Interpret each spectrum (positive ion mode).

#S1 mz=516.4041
205.194 100 C15H25+
215.142 73 C15H19O+
173.133 71 C13H17+
421.345 66 C30H45O+ (loss of C2H9NO3)
109.101 64 C8H13+
201.128 63 C14H17O+
149.132 62 C11H17+
183.118 59
133.100 48
197.130 45
135.118 39 C10H15+
203.180 39 C15H23+
189.164 37 C14H21+
137.132 36 C10H17+
163.146 36
187.150 36
217.158 35 C15H21O+
203.142 35
95.087 35
439.356 34 C30H47O2+ (loss of C2H7NO2)
175.148 29 C13H19+
229.156 28
ID: Ion C32H54NO4+, likely [M+NH4]+ of C32H50O4; structure open. RT 521 s.

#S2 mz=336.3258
109.102 100 C8H13+
95.085 69 C7H11+
319.299 57 C22H39O+ (loss of NH3)
135.118 39 C10H15+
301.287 34 C22H37+ (loss of H2O + NH3)
133.101 32
97.102 31 C7H13+
123.116 30 C9H15+
224.130 25
147.116 23 C11H15+
105.070 22 C8H9+
161.132 22 C12H17+
149.133 21 C11H17+
137.097 21
139.110 21
107.084 20
111.120 20
100.077 20
121.103 19
170.157 15
151.150 15
123.080 14 C8H11O+
ID: Ion formula C22H42NO+; adduct and structure open. RT 480 s.

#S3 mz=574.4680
154.086 100 C8H12NO2+
172.097 80 C8H14NO3+
556.457 72 C32H62NO6+ (loss of H2O)
190.107 52 C8H16NO4+
538.447 51 C32H60NO5+ (loss of 2 H2O)
137.061 34 C8H9O2+
142.086 32 C7H12NO2+
557.459 27
136.075 24 C8H10NO+
535.338 21
155.073 18 C11H9N+•
539.453 17
173.101 16
384.379 12
208.120 12
109.064 11 C7H9O+
520.438 7 C32H58NO4+ (loss of 3 H2O)
378.371 7 C25H48NO+
108.081 6 C7H10N+
191.115 6
124.075 6 C7H10NO+
502.428 6 C32H56NO3+ (loss of H8O4)
ID: Ion formula probably C32H64NO7+. RT 486 s.

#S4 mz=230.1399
230.140 100 C12H16N5+ precursor
148.087 59 C8H10N3+ (loss of C4H6N2)
124.086 40 C6H10N3+
189.113 27 C10H13N4+ (loss of C2H3N)
149.082 21 C7H9N4+ (loss of C5H7N)
172.087 16 C10H10N3+ (loss of C2H6N2)
107.059 16
190.107 9
108.064 8
131.060 4 C8H7N2+ (loss of C4H9N3)
150.085 4
107.087 4
164.082 3
173.089 3
122.077 3
133.060 3
121.073 3
134.071 2 C7H8N3+ (loss of C5H8N2)
109.072 2
118.970 2
162.098 2
155.977 2
ID: Ion formula C12H16N5+; adduct and structure open. Class: Diazines. RT 738 s.

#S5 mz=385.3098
121.101 100
147.115 79
133.100 76
135.117 62 C10H15+
107.086 44 C8H11+
203.182 43
217.194 39 C16H25+
109.101 38 C8H13+
161.132 33 C12H17+
385.309 32 C26H41O2+ precursor
163.146 30
193.121 27 C12H17O2+
119.083 27
163.110 24
189.162 24
201.166 22
175.146 21
149.134 20
145.101 20
105.071 20 C8H9+
191.177 18
181.121 17 C11H17O2+
ID: Ion formula C26H41O2+; adduct and structure open. RT 449 s.

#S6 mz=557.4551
109.102 100 C8H13+
279.231 73 C18H31O2+
95.086 62 C7H11+
123.117 61 C9H15+
555.361 34
137.132 28 C10H17+
147.118 26 C11H15+
121.101 25
237.185 23 C15H25O2+
557.459 23 C36H61O4+ precursor
161.132 23 C12H17+
135.117 18 C10H15+
463.174 18
187.147 18
159.117 17 C12H15+
261.222 16 C18H29O+
119.087 15
107.084 15
133.101 14
280.238 14
435.181 14
505.188 14
ID: Ion formula C36H61O4+; adduct and structure open. Class: Fatty Acyls. RT 424 s.

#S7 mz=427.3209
185.132 100 C14H17+
107.086 88 C8H11+
133.101 85
147.117 83 C11H15+
157.102 81 C12H13+
121.101 79
159.116 77 C12H15+
145.100 75
197.131 72
211.149 69 C16H19+
171.117 68 C13H15+
119.086 66 C9H11+
267.174 65 C19H23O+
109.101 64 C8H13+
131.084 63
95.086 60 C7H11+
135.116 60
149.132 60 C11H17+
187.147 59 C14H19+
183.117 56 C14H15+
161.132 56 C12H17+
199.148 55 C15H19+
ID: Ion formula C28H43O3+; adduct and structure open. RT 480 s.

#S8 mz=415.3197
195.138 100 C12H19O2+
201.163 99 C15H21+
177.128 80 C12H17O+
135.117 79 C10H15+
203.180 61 C15H23+
147.115 51
133.102 50
145.102 49
149.135 40
107.086 36 C8H11+
121.100 35
159.115 34
95.085 33 C7H11+
397.312 32 C27H41O2+ (loss of H2O)
119.086 31 C9H11+
175.155 29
189.163 28 C14H21+
161.137 26
181.123 26
105.071 24 C8H9+
136.120 23
196.141 22
ID: Ion formula C27H43O3+; adduct and structure open. RT 427 s.

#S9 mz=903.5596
593.274 100 C35H37N4O5+
903.557 49 C55H75N4O7+ precursor
594.277 34
533.254 33
592.268 20 C37H38NO6+
901.540 16
575.267 13 C35H35N4O4+
534.251 12
885.547 11 C55H73N4O6+ (loss of H2O)
595.267 10 C37H39O7+
883.537 9
611.247 8 C34H35N4O7+
609.265 7
886.549 6
884.544 6
625.257 4
515.244 4
576.270 3
591.255 3
888.533 3
460.220 3
610.237 3
ID: Ion C55H75N4O7+, likely [M+H]+ of C55H74N4O7; structure open. Class: Tetrapyrroles and derivatives. RT 563 s.

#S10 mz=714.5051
573.489 100 C37H65O4+
574.491 38
459.192 33
437.201 24
264.268 19 C18H34N+
304.263 18 C20H34NO+
239.237 18 C16H31O+
575.507 18
282.277 17
95.087 17
131.085 17 C10H11+
123.116 13 C9H15+
615.500 11 C39H67O5+ (loss of H6NO3P)
296.290 11
234.224 10
121.100 9
124.936 9
599.495 9
181.156 8
577.503 8
263.234 8
135.119 8
ID: Ion formula C39H73NO8P+; adduct and structure open. Class: Glycerophospholipids. RT 734 s.

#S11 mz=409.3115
191.107 100 C12H15O2+
173.095 93 C12H13O+
197.132 53 C15H17+
195.115 44
363.302 37 C27H39+ (loss of CH2O2)
409.308 37 C28H41O2+ precursor
145.100 36
183.117 34 C14H15+
209.130 33
267.177 32
269.189 32 C19H25O+
391.299 31 C28H39O+ (loss of H2O)
121.101 30
285.186 29 C19H25O2+
119.085 28 C9H11+
181.101 28 C14H13+
147.116 28 C11H15+
196.125 27 C15H16+•
161.096 27 C11H13O+
239.142 26 C17H19O+
187.111 25 C13H15O+
237.164 24 C18H21+
ID: Ion formula C28H41O2+; adduct and structure open. RT 478 s.

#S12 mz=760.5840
184.073 100 C5H15NO4P+
429.373 18
411.362 15 C29H47O+
185.077 7
430.376 5
189.111 5 C9H17O4+
412.364 5
315.144 3
ID: Lipid: PC 34:1 (C42H82NO8P, [M+H]+). RT 471 s.

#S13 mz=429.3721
165.091 100 C10H13O2+
177.091 29 C11H13O2+
191.106 28 C12H15O2+
205.122 26 C13H17O2+
163.111 19 C11H15O+
149.097 17 C10H13O+
166.095 12
219.137 10 C14H19O2+
175.112 9 C12H15O+
429.372 8 C29H49O2+ precursor
233.153 6 C15H21O2+
167.069 5
137.096 5 C9H13O+
187.111 5 C13H15O+
201.128 5 C14H17O+
151.075 4 C9H11O2+
177.128 4 C12H17O+
159.116 4 C12H15+
215.143 4
203.106 4
139.075 3
95.086 3
ID: Ion formula C29H49O2+; adduct and structure open. Class: Prenol lipids. May be an in-source fragment. RT 547 s.

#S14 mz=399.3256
135.117 100 C10H15+
147.117 61 C11H15+
133.101 51
121.101 51
195.137 46 C12H19O2+
203.179 44 C15H23+
177.127 42 C12H17O+
149.132 41 C11H17+
109.101 39 C8H13+
161.133 36 C12H17+
399.326 34 C27H43O2+ precursor
107.086 34 C8H11+
189.164 28 C14H21+
207.138 28 C13H19O2+
175.149 24 C13H19+
119.086 23 C9H11+
95.086 23
163.147 23 C12H19+
217.195 22 C16H25+
181.123 18 C11H17O2+
191.179 18 C14H23+
105.070 17 C8H9+
ID: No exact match. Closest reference: Obeticholic acid, CCC1C(O)C2C3CCC(C(C)CCC(=O)O)C3(C)CCC2C2(C)CCC(O)CC12 ([M+H-2H2O]+ 385.3101), shifted by +14.0157 (+CH2). (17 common, 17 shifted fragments) Ion formula C27H43O2+. Most simply one more CH2 (methylated form or homolog), position undetermined. The scaffold is a hypothesis. RT 465 s.

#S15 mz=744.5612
292.263 100 C19H34NO+
280.264 38 C18H34NO+
272.257 33 C16H34NO2+
310.273 31 C19H36NO2+
546.488 29 C35H64NO3+
564.499 27 C35H66NO4+
293.264 24
264.269 22 C18H34N+
275.238 16 C19H31O+
274.250 16
364.322 14 C23H42NO2+
348.289 13 C22H38NO2+
290.247 13 C19H32NO+
382.330 12 C23H44NO3+
263.235 12 C18H31O+
254.248 12 C16H32NO+
257.227 10 C19H29+
565.503 10
184.073 8
547.490 8
336.290 8 C21H38NO2+
121.101 8
ID: Lipid HexCer 35:2;O4 (C41H77NO10, [M+H]+); chains and positions are not fixed. RT 490 s.

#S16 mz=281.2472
95.086 100 C7H11+
109.101 93 C8H13+
133.101 82
119.085 77 C9H11+
107.086 66 C8H11+
147.116 64 C11H15+
105.071 50 C8H9+
161.133 49
135.117 41 C10H15+
121.102 36
163.149 35 C12H19+
175.148 34
189.164 31
97.102 30 C7H13+
149.131 29
245.223 28
137.096 27 C9H13O+
123.117 23 C9H15+
137.132 22 C10H17+
151.111 21 C10H15O+
179.143 20 C12H19O+
263.235 18
ID: Ion formula C18H33O2+; adduct and structure open. Class: Fatty Acyls. RT 445 s.

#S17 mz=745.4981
195.004 100
551.504 16 C35H67O4+
319.242 14 C24H31+
245.180 11
347.193 10
133.100 9
125.132 8 C9H17+
148.998 8 C2H7NaO4P+
159.000 8
197.014 8
107.077 8
167.058 7
599.524 7 C36H71O6+
190.136 7
742.617 7
252.180 7
202.141 6
741.430 6
421.261 6
743.544 6
460.184 6
456.992 6
ID: Ion C38H75NaO10P+, likely [M+Na]+ of C38H75O10P; structure open. Class: Glycerophospholipids. RT 714 s.

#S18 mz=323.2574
151.111 100 C10H15O+
165.127 69 C11H17O+
133.099 67
277.215 66 C18H29O2+ (loss of C2H6O)
109.101 54 C8H13+
161.131 41 C12H17+
95.050 40 C6H7O+
97.068 40
123.116 37
147.116 36 C11H15+
105.070 35 C8H9+
107.086 34 C8H11+
95.085 32 C7H11+
249.223 28
171.117 28 C13H15+
231.209 27
121.100 24
135.078 23
135.115 22
143.086 21 C11H11+
119.085 21 C9H11+
259.210 20
ID: Ion C20H35O3+, likely [M+H]+ of C20H34O3; structure open. Class: Fatty Acyls. RT 442 s.

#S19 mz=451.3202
189.090 100 C12H13O2+
149.060 100 C9H9O2+
451.321 86 C30H43O3+ precursor
205.085 80 C12H13O3+
219.210 71 C16H27+
149.096 62 C10H13O+
175.076 54 C11H11O2+
163.149 54 C12H19+
173.096 50 C12H13O+
135.080 47 C9H11O+
109.102 47 C8H13+
123.117 45 C9H15+
149.132 44 C11H17+
215.106 38 C14H15O2+
203.106 36 C13H15O2+
175.112 35 C12H15O+
111.118 30
177.164 30 C13H21+
95.086 30 C7H11+
135.117 29 C10H15+
161.096 29 C11H13O+
191.179 29 C14H23+
ID: Ion formula probably C30H43O3+. RT 462 s.

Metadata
Sample origin: Atta texana
MS platform: maXis
Extract: dichloromethane-methanol (2:1)
Material: fungus garden
Method: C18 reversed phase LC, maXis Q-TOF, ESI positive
Setting: fungus garden layer A
Dataset: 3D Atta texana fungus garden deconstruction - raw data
